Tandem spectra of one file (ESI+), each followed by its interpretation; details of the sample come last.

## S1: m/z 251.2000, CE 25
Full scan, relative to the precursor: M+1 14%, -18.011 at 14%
MAJOR (above 10% of base peak): 251.200 [C16H27O2+ (precursor)] 215.179 [C16H23+ (loss of 2 H2O)] 233.190 [C16H25O+ (loss of H2O)] 121.101 [C9H13+] 133.101 [C10H13+]
MINOR (below 10%): 135.080 [C9H11O+] 95.086 [C7H11+] 81.070 [C6H9+] 107.086 [C8H11+] 127.112 [C8H15O+] 113.096 [C7H13O+] 135.117 [C10H15+] 109.101 [C8H13+] 93.070 [C7H9+] 149.096 [C10H13O+] 119.086 [C9H11+] 149.132 [C11H17+] 147.116 [C11H15+] 131.086 [C10H11+] 97.065 [C6H9O+] 80.948 123.117 [C9H15+] 159.116 99.081 [C6H11O+] 191.179 [C14H23+ (loss of C2H4O2)] 141.127 [C9H17O+] 79.055 [C6H7+] 145.101 137.096 [C9H13O+] 85.101 [C6H13+] 173.132 [C13H17+ (loss of C3H10O2)] 95.049 [C6H7O+] 153.091 [C9H13O2+ (loss of C7H14)] 167.142 [C11H19O+ (loss of C5H8O)] 85.065 [C5H9O+] 137.132 [C10H17+]
Assignment: Composition C16H27O2+; not identified further. Observed at 0.6 min.

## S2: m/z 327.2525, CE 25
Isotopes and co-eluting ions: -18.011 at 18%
MAJOR (above 10% of base peak): 327.252 [C19H35O4+ (precursor)] 95.086 [C7H11+] 89.060 109.101 [C8H13+] 128.953 271.226 129.987 81.070 [C6H9+] 90.977 83.086 [C6H11+] 133.086 235.206 [C16H27O+ (loss of C3H8O3)] 127.112 [C8H15O+] 217.195 [C16H25+] 97.101 [C7H13+] 111.117 [C8H15+] 82.945 123.117 [C9H15+] 135.117 [C10H15+]
MINOR (below 10%): 129.054 [C6H9O3+] 80.948 259.946 99.081 [C6H11O+] 137.133 [C10H17+] 207.211 [C15H27+] 85.102 [C6H13+] 151.148 [C11H19+] 113.096 [C7H13O+] 164.919 121.102 [C9H13+] 125.133 [C9H17+] 225.221 [C15H29O+] 284.937 151.111 [C10H15O+] 107.086 [C8H11+] 298.937
Assignment: Composition C19H35O4+; not identified further. Observed at 0.6 min.

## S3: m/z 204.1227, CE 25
MAJOR (above 10% of base peak): 187.096 [C9H15O4+ (loss of NH3)] 169.086 [C9H13O3+ (loss of H2O + NH3)] 123.080 [C8H11O+ (loss of CH7NO3)] 141.091 [C8H13O2+ (loss of CH5NO2)] 151.075 [C9H11O2+ (loss of 2 H2O + NH3)]
MINOR (below 10%): 90.977 84.960 162.907 162.008 126.054 144.065 81.070 145.050 105.070 164.922 151.111 163.029 90.113 138.053
Assignment: Composition C9H18NO4+; not identified further. Observed at 0.7 min.

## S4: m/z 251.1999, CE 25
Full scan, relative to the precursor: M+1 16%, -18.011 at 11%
MAJOR (above 10% of base peak): 251.200 [C16H27O2+ (precursor)] 233.190 [C16H25O+ (loss of H2O)] 215.179 [C16H23+ (loss of 2 H2O)] 121.101 [C9H13+] 135.080 [C9H11O+] 95.086 [C7H11+]
MINOR (below 10%): 133.101 [C10H13+] 81.070 [C6H9+] 127.112 [C8H15O+] 107.086 [C8H11+] 93.070 [C7H9+] 135.117 [C10H15+] 113.096 [C7H13O+] 109.101 [C8H13+] 119.086 [C9H11+] 147.116 [C11H15+] 149.096 [C10H13O+] 80.948 97.065 [C6H9O+] 191.179 [C14H23+ (loss of C2H4O2)] 149.132 [C11H17+] 131.085 [C10H11+] 141.127 [C9H17O+] 99.081 [C6H11O+] 79.055 [C6H7+] 159.117 123.117 [C9H15+] 121.065 [C8H9O+] 167.143 [C11H19O+ (loss of C5H8O)] 145.101 85.065 [C5H9O+] 153.090 [C9H13O2+ (loss of C7H14)] 95.049 [C6H7O+] 85.101 [C6H13+] 173.132 [C13H17+ (loss of C3H10O2)] 123.080 [C8H11O+]
Assignment: Composition C16H27O2+; not identified further. Observed at 0.7 min.

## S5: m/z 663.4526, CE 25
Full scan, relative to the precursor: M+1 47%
MAJOR (above 10% of base peak): 495.265 [C30H40O4P+] 551.327 [C34H48O4P+] 607.390 [C38H56O4P+ (loss of C4H8)] 439.203 [C26H32O4P+] 663.454 [C42H64O4P+ (precursor)]
MINOR (below 10%): 383.139
Assignment: Level 2: Tris(2,4-di-tert-butylphenyl)phosphate | C42H63O4P | [M+H]+ | CC(C)(C)c1ccc(OP(=O)(Oc2ccc(C(C)(C)C)cc2C(C)(C)C)Oc2ccc(C(C)(C)C)cc2C(C)(C)C)c(C(C)(C)C)c1. (Organic phosphoric acids and derivatives). Observed at 0.7 min.

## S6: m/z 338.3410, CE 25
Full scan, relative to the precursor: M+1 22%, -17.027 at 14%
MAJOR (above 10% of base peak): 338.341 [C22H44NO+ (precursor)] 321.315 [C22H41O+ (loss of NH3)] 303.305 [C22H39+ (loss of H2O + NH3)] 97.102 [C7H13+] 83.086 [C6H11+] 95.086 [C7H11+] 121.101 [C9H13+] 111.117 [C8H15+]
MINOR (below 10%): 149.132 [C11H17+] 135.117 [C10H15+] 81.070 [C6H9+] 109.101 [C8H13+] 80.948 114.091 [C6H12NO+] 90.977 163.147 [C12H19+] 82.945 123.117 [C9H15+] 137.132 [C10H17+] 139.111 100.076 [C5H10NO+] 111.080 [C7H11O+] 184.888 254.247 [C16H32NO+ (loss of C6H12)] 128.107 [C7H14NO+] 247.241 177.164 [C13H21+] 97.065 [C6H9O+] 85.101 [C6H13+] 156.138 [C9H18NO+] 125.132 [C9H17+] 125.096 [C8H13O+] 280.891 142.122 [C8H16NO+] 198.185 [C12H24NO+] 268.262
Assignment: C22H44NO+; most likely C22H43NO as [M+H]+. No structure assigned. Likely class: Fatty Acyls. Observed at 0.7 min.

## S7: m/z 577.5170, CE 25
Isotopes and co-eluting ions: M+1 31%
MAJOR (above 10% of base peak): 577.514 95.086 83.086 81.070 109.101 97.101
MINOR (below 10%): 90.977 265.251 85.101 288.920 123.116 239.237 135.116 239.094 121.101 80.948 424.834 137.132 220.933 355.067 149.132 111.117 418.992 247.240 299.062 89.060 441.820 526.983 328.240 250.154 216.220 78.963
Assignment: Unassigned. Observed at 0.5 min.

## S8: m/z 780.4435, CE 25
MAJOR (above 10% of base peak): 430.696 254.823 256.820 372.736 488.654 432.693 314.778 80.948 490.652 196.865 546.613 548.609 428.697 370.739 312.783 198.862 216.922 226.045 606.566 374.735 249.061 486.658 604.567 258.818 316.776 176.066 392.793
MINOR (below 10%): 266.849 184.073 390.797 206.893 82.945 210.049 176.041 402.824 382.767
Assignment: Unassigned. Observed at 0.8 min.

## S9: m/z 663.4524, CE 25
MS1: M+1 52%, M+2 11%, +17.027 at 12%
MAJOR (above 10% of base peak): 495.265 [C30H40O4P+] 551.327 [C34H48O4P+] 607.390 [C38H56O4P+ (loss of C4H8)] 439.202 [C26H32O4P+] 663.452 [C42H64O4P+ (precursor)]
Assignment: Neutral formula C42H63O4P ([M+H]+); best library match Tris(2,4-di-tert-butylphenyl)phosphate, SMILES CC(C)(C)c1ccc(OP(=O)(Oc2ccc(C(C)(C)C)cc2C(C)(C)C)Oc2ccc(C(C)(C)C)cc2C(C)(C)C)c(C(C)(C)C)c1. (Organic phosphoric acids and derivatives). Observed at 0.6 min.

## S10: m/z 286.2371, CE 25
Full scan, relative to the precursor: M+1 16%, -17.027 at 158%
MAJOR (above 10% of base peak): 251.200 [C16H27O2+ (loss of H2O + NH3)] 269.211 [C16H29O3+ (loss of NH3)] 141.127 [C9H17O+] 233.190 [C16H25O+ (loss of 2 H2O + NH3)] 155.143 [C10H19O+] 223.205 [C15H27O+ (loss of CH5NO2)] 215.179 [C16H23+ (loss of H9NO3)]
MINOR (below 10%): 220.906 240.909 205.194 [C15H25+ (loss of CH7NO3)] 95.086 [C7H11+] 222.899 121.101 [C9H13+] 226.179 80.948 81.070 [C6H9+] 90.977 127.111 97.065 226.890 109.101 113.096 150.014 244.902 228.037 82.945 123.117 202.894 135.080 107.086 243.921 135.117 240.231 149.132
Assignment: C16H32NO3+; most likely C16H28O3 as [M+NH4]+. No structure assigned. Observed at 0.7 min.

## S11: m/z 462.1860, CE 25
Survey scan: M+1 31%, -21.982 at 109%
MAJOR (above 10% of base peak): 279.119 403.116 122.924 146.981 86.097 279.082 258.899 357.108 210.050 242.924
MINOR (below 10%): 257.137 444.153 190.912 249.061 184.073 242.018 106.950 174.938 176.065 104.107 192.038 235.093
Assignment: Unassigned. Observed at 0.9 min.

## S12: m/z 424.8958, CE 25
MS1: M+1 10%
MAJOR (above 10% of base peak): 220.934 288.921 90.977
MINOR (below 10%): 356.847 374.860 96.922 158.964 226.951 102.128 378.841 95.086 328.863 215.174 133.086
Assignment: No confident match or formula. Observed at 0.5 min.

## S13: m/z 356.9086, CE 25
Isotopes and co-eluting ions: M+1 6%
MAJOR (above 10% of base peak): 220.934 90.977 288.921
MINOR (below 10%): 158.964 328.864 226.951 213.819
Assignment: Unassigned. Observed at 0.6 min.

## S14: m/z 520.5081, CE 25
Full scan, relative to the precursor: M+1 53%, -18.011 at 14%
MAJOR (above 10% of base peak): 502.497 [C34H64NO+ (loss of H2O)] 520.509 [C34H66NO2+ (precursor)] 264.268 [C18H34N+] 280.263 [C18H34NO+]
MINOR (below 10%): 282.279 [C18H36NO+] 90.977 133.086 316.869 213.820 81.070 [C6H9+] 89.060 83.086 [C6H11+] 384.854 324.893 82.945 95.085 [C7H11+] 299.062 121.101 [C9H13+] 135.116 [C10H15+] 97.101 [C7H13+] 93.070 252.270 80.948 107.085 256.263 304.894 300.061 109.101 79.055 185.071 265.251
Assignment: Head-group and chain ions give ceramide: Cer 18:1;O2/16:0, C34H67NO3, [M+H-H2O]+. Double-bond positions are not determined. Observed at 0.7 min.

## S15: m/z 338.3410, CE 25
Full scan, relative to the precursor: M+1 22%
MAJOR (above 10% of base peak): 338.341 [C22H44NO+ (precursor)] 321.315 [C22H41O+ (loss of NH3)] 303.304 [C22H39+ (loss of H2O + NH3)] 97.101 [C7H13+] 83.086 [C6H11+] 95.086 [C7H11+]
MINOR (below 10%): 81.070 [C6H9+] 135.116 [C10H15+] 149.132 [C11H17+] 111.117 [C8H15+] 100.076 [C5H10NO+] 109.101 [C8H13+] 90.977 80.948 121.101 [C9H13+] 214.190 123.117 [C9H15+] 82.945 163.148 [C12H19+] 125.133 [C9H17+] 114.091 [C6H12NO+] 125.095 [C8H13O+] 97.065 [C6H9O+] 142.122 [C8H16NO+] 177.164 [C13H21+] 107.086 [C8H11+] 85.101 [C6H13+] 184.889 184.169 [C11H22NO+] 111.080 [C7H11O+] 139.112 [C9H15O+] 170.153 [C10H20NO+] 282.276 247.240 128.107 [C7H14NO+] 191.179
Assignment: C22H44NO+; most likely C22H43NO as [M+H]+. No structure assigned. Likely class: Fatty Acyls. Observed at 0.6 min.

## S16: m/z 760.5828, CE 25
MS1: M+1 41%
MAJOR (above 10% of base peak): 184.073 [C5H15NO4P+]
MINOR (below 10%): 299.060 760.576 90.977 133.086 288.920 301.851 220.937 301.060 80.949 359.022 408.858 450.363 91.058 95.980
Assignment: Fragments are those of a phosphatidylcholine. Mass fits PC 34:1, C42H82NO8P, as [M+H]+. Observed at 0.7 min.

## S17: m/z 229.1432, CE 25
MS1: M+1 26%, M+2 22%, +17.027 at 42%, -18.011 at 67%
MAJOR (above 10% of base peak): 151.075 [C9H11O2+ (loss of C3H10O2)] 169.086 [C9H13O3+ (loss of C3H8O)] 187.096 [C9H15O4+ (loss of C3H6)] 123.080 [C8H11O+] 109.101 [C8H13+] 137.059 229.142 [C12H21O4+ (precursor)] 141.091 [C8H13O2+ (loss of C4H8O2)] 81.070 [C6H9+] 212.082 173.117 [C9H17O3+ (loss of C3H4O)] 95.086 [C7H11+] 201.113 [C10H17O4+ (loss of C2H4)] 213.089 109.065 [C7H9O+] 147.117 [C11H15+ (loss of CH6O4)] 133.101 [C10H13+ (loss of C2H8O4)] 187.132 [C10H19O3+ (loss of C2H2O)] 83.086 [C6H11+] 165.128 [C11H17O+ (loss of CH2O2 + H2O)] 93.070 [C7H9+] 111.081 [C7H11O+] 173.080 155.071 [C8H11O3+ (loss of C4H10O)] 155.142 211.152
MINOR (below 10%): 99.044 [C5H7O2+] 107.086 [C8H11+] 123.117 [C9H15+] 105.070 [C8H9+] 137.096 [C9H13O+ (loss of C3H8O3)] 127.075 [C7H11O2+] 88.076 147.082 79.055 [C6H7+] 91.055 [C7H7+]
Assignment: C12H21O4+; most likely C12H20O4 as [M+H]+. No structure assigned. Observed at 0.8 min.

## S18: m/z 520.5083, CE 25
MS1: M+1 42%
MAJOR (above 10% of base peak): 502.497 [C34H64NO+ (loss of H2O)] 520.509 [C34H66NO2+ (precursor)] 264.268 [C18H34N+] 280.263 [C18H34NO+] 133.086 89.060
MINOR (below 10%): 97.102 [C7H13+] 252.268 [C17H34N+] 282.278 95.086 [C7H11+] 83.086 [C6H11+] 80.948 135.117 [C10H15+] 121.101 [C9H13+] 81.070 [C6H9+] 109.101 [C8H13+] 177.112 184.073 256.263 299.061 107.086 79.055 159.193 300.062 172.959 228.938
Assignment: Head-group and chain ions give ceramide: Cer 18:1;O2/16:0, C34H67NO3, [M+H-H2O]+. Observed at 0.8 min.

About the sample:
Sample origin: Homo sapiens
MS platform: ABI Sciex 6600 TripleTOF
Genotype: circLARP2 knockout
Strain: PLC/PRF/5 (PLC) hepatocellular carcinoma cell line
Material: Cultured cells
This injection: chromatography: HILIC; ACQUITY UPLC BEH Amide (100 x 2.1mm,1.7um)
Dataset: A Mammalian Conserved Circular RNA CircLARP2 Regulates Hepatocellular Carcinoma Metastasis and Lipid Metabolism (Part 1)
